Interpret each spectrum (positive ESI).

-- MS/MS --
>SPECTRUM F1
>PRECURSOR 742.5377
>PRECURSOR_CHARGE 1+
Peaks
  86.0971 / 3
  104.1086 / 1
  125.0019 / 1
  157.1088 / 1
  168.0861 / 2
  184.0735 / 100
  185.0816 / 2
  186.0789 / 1
  313.2693 / 4
  314.2800 / 1
  597.4827 / 47
  599.4972 / 3
  600.5057 / 1
  601.5186 / 9 <C37H70NaO4+>
  683.4028 / 3
  724.4664 / 1
  738.2842 / 1
  738.5248 / 5
Interpretation: Ion formula C39H78NNaO8P+; adduct and structure open. Likely class: Glycerophospholipids. Another ion of the same compound would help confirm this. (p = 0.93). Eluted at 133 s.

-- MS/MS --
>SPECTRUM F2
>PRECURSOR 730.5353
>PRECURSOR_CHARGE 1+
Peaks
  86.0984 / 1
  184.0735 / 100 <C5H15NO4P+>
  185.0739 / 4
  186.0770 / 2
  728.5077 / 37
Interpretation: Fragments are those of a phosphatidylcholine. Mass fits PC 32:2, C40H76NO8P, as [M+H]+. Sum composition; the individual chains are not resolved. Eluted at 133 s.

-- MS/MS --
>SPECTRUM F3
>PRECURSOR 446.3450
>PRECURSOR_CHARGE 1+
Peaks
  72.0864 / 7
  86.0959 / 15
  109.1009 / 15 <C8H13+>
  119.0862 / 7 <C9H11+>
  144.1021 / 7 <C7H14NO2+>
  147.0778 / 15
  157.0632 / 7
  159.1092 / 7
  161.0953 / 7
  171.0948 / 7
  173.1356 / 7
  175.0862 / 7
  183.1559 / 15
  184.0737 / 7
  187.1138 / 7 <C13H15O+>
  200.1447 / 7 <C14H18N+>
  201.0862 / 15
  212.1012 / 7
  218.1234 / 7
  219.1270 / 7
  220.0765 / 7
  228.1333 / 15
  231.2597 / 7
  232.1710 / 7 <C15H22NO+>
  236.1512 / 100 <C10H22NO5+>
  241.0547 / 7
  262.1565 / 7
  292.2064 / 7
  319.2297 / 15
  330.2755 / 7
  341.2444 / 7
  357.1461 / 7
  375.2151 / 15
  384.3370 / 7
  411.2419 / 7
  428.3318 / 52
Interpretation: Lipid: LDGTS 14:0 (C24H47NO6, [M+H]+). Branching and the place of the chain on the backbone are not determined. Eluted at 134 s.

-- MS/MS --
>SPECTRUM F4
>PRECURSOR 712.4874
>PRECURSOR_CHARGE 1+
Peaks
  168.0717 / 2
  184.0718 / 39
  203.1819 / 2
  227.1707 / 2
  269.2204 / 2
  282.2754 / 4
  285.2390 / 9
  286.2510 / 4 <C18H33NNa+>
  287.2433 / 2
  300.1921 / 4
  301.1985 / 2
  313.2896 / 2
  361.2715 / 4
  413.2506 / 2
  426.2519 / 2
  503.2642 / 2
  504.1851 / 2
  510.1886 / 2
  516.3137 / 2
  529.3978 / 4
  535.2402 / 2
  536.2127 / 2
  549.1694 / 2
  551.2394 / 2
  563.3243 / 2
  569.4545 / 20
  569.6322 / 2
  570.4609 / 4 <C36H60NO4+>
  571.4649 / 100
  571.6194 / 2
  573.2130 / 2
  652.2045 / 2
  653.4145 / 2
  710.2141 / 2
  710.4501 / 4
  710.5924 / 2
Interpretation: Ion formula C37H72NNaO8P+; adduct and structure open. Likely class: Glycerophospholipids. Another ion of the same compound would help confirm this. (p = 0.97). Eluted at 134 s.

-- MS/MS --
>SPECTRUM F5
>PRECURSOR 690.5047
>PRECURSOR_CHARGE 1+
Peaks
  60.0846 / 1
  85.0313 / 1
  86.0998 / 2
  104.1115 / 1
  124.9958 / 1
  184.0737 / 100 <C5H15NO4P+>
  186.0772 / 1
  196.0821 / 1
  206.0584 / 1
  313.2722 / 1
  367.1447 / 2
  397.2513 / 1
  398.2518 / 1
  507.4245 / 1
  529.2556 / 1
  535.2109 / 1
  545.2117 / 1
  549.4823 / 9
  565.2036 / 1
  566.2531 / 1
  592.2120 / 1
  631.2380 / 1
  648.2056 / 1
  648.3165 / 1
  648.5133 / 13
  655.2441 / 1
  672.3105 / 1
Interpretation: Ion formula C37H73NO8P+; adduct and structure open. Likely class: Glycerophospholipids. (p = 0.99). Eluted at 135 s.

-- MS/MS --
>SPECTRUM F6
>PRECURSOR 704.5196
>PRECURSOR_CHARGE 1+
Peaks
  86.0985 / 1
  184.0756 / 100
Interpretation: C38H75NO8P+; most likely C38H74NO8P as [M+H]+. No structure assigned. Likely class: Glycerophospholipids. (p = 1.00). Eluted at 135 s.

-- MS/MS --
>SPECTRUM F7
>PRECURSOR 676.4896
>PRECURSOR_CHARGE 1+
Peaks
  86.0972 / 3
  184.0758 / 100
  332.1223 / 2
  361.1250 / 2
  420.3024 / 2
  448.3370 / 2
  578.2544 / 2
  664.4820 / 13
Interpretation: Level 3: PC 28:1 | C36H70NO8P | [M+H]+. Eluted at 136 s.

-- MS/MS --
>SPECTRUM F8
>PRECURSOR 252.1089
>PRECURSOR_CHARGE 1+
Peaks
  43.0565 / 1
  71.0510 / 1 <C4H7O+>
  73.0309 / 3
  99.0458 / 4 <C5H7O2+>
  117.0584 / 3
  119.0371 / 3 <C5H3N4+>
  136.0647 / 100
Interpretation: [M+H]+, C10H13N5O3, Nc1ncnc2c1ncn2C1CC(O)C(CO)O1, Deoxyadenosine [level 2] Alternative with the same formula: 5'-deoxyadenosine (CC1OC(n2cnc3c(N)ncnc32)C(O)C1O). (Purine nucleosides). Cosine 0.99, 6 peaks. Eluted at 137 s.

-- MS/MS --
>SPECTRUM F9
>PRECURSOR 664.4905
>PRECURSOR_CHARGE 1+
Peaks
  86.0971 / 2
  184.0737 / 100 <C5H15NO4P+>
  551.2526 / 2
  569.2834 / 2
  608.3902 / 1
  664.4850 / 27
Interpretation: Fragments are those of a phosphatidylcholine. Mass fits PC 27:0, C35H70NO8P, as [M+H]+. Eluted at 137 s.

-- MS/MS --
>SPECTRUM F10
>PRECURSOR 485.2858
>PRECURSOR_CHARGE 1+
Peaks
  69.0703 / 1
  81.0718 / 1
  83.0884 / 2
  95.0878 / 4
  109.1038 / 3
  155.0130 / 2
  173.0210 / 2 <C3H10O6P+>
  247.0588 / 1 <C6H16O8P+>
  313.2747 / 100 <C19H37O3+>
  449.2625 / 1
Interpretation: Level 3: C22H45O9P | [M+H]+ | LPG 16:0 or isomer. (lysophosphatidylglycerol). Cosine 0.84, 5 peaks. Eluted at 138 s.

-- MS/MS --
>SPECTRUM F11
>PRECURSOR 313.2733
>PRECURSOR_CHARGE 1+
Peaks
  41.0410 / 8
  43.0575 / 15
  55.0564 / 22
  57.0734 / 34
  59.0543 / 1
  67.0566 / 21
  69.0726 / 56
  71.0889 / 42
  79.0551 / 3
  81.0719 / 54 <C6H9+>
  83.0872 / 54 <C6H11+>
  85.1039 / 18
  93.0706 / 2
  95.0879 / 100 <C7H11+>
  97.1018 / 16 <C7H13+>
  99.0836 / 2
  101.0601 / 5 <C5H9O2+>
  107.0862 / 1
  109.1024 / 59 <C8H13+>
  111.1166 / 4 <C8H15+>
  113.0955 / 2
  120.0805 / 6
  123.1192 / 19 <C9H15+>
  125.1341 / 1
  131.1096 / 1
  137.1356 / 7
  149.1335 / 2
  151.1481 / 3
  153.1327 / 1
  163.1494 / 1
  165.1659 / 4 <C12H21+>
  170.1532 / 2
  221.2331 / 2
  257.2470 / 2
  313.2747 / 22 <C19H37O3+ precursor>
Interpretation: Ion formula C19H37O3+; adduct and structure open. Likely class: Fatty Acyls. (p = 1.00). Eluted at 141 s.

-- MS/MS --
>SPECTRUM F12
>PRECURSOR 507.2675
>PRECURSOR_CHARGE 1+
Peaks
  83.0885 / 1
  95.0920 / 2
  109.1039 / 1
  176.9919 / 3
  195.0035 / 100 <C3H9NaO6P+>
  257.2471 / 2
  269.0385 / 3
  313.2724 / 85
  335.2539 / 1
  415.2243 / 2
  489.2531 / 2
  507.2667 / 26
Interpretation: [M+Na]+ of LPG 16:0, C22H45O9P. (p = 0.90). Eluted at 141 s.

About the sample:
Species: Haliotis discus hannai
Acquired on: ABI Sciex 5600 TripleTOF
Run details: acclimation: 30 °C for 62 days; treatment: 31 °C acute heat for 3 hours; method: positive ion mode, HILIC; material: hepatopancreas; chromatography: HILIC; Acquity UPLC BEH Amide (100 x 2.1mm, 1.7µm); heat exposure: group H exposure to 31°C for 3hours
Dataset: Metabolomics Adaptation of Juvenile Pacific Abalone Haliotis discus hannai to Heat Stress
